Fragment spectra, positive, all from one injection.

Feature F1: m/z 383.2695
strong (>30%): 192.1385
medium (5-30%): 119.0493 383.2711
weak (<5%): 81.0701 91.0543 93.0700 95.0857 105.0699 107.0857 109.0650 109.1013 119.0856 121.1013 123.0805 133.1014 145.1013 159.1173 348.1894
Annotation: Composition C24H35N2O2+; not identified further. Likely class: Benzene and substituted derivatives. RT 8.0 min.

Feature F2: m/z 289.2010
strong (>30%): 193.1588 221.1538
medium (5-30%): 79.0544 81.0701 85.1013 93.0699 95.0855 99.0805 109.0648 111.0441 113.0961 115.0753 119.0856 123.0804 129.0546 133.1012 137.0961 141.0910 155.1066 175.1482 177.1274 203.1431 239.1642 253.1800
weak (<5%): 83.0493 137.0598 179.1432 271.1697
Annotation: C15H29O5+; most likely C15H28O5 as [M+H]+. No structure assigned. RT 8.1 min.

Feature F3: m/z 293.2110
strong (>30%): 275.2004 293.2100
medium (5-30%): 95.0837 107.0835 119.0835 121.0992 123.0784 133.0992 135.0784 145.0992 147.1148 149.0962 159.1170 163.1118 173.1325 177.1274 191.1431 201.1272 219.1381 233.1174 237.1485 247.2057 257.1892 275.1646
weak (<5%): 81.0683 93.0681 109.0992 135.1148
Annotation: Composition C18H29O3+; not identified further. RT 8.2 min.

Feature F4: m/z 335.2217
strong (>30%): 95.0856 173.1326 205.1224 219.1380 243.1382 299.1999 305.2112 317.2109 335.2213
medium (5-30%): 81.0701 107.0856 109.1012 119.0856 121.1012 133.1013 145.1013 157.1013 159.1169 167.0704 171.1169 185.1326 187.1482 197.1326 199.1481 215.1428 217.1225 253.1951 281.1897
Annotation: C20H31O4+; most likely C20H30O4 as [M+H]+. No structure assigned. RT 8.2 min.

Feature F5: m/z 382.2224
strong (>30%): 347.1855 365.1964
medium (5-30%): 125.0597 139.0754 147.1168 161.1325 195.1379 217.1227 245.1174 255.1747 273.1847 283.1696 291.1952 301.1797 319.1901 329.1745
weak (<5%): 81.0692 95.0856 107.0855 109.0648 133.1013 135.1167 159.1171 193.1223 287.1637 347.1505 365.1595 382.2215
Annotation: C20H32NO6+; most likely C20H28O6 as [M+NH4]+. No structure assigned. RT 8.2 min.

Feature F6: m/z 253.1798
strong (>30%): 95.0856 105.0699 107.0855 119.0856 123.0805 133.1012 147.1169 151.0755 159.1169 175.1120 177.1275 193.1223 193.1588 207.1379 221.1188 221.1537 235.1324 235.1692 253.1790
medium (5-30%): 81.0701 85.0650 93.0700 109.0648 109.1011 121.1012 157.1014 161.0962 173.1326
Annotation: C15H25O3+; most likely C15H24O3 as [M+H]+. No structure assigned. RT 8.2 min.

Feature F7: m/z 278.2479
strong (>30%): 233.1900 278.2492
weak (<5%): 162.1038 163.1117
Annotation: Composition C18H32NO+; not identified further. Likely class: Benzene and substituted derivatives. RT 8.2 min.

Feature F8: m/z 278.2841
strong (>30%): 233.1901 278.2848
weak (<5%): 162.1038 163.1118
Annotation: No annotation. RT 8.2 min.

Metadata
Source given for the study: environmental samples
Acquired on: Q Exactive
Study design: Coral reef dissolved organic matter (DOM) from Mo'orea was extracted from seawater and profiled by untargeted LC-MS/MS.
Material: seawater DOM (PPL extract)
Method: Q Exactive LC-MS/MS, PPL extract
Setting: coral reef, Mo'orea
Data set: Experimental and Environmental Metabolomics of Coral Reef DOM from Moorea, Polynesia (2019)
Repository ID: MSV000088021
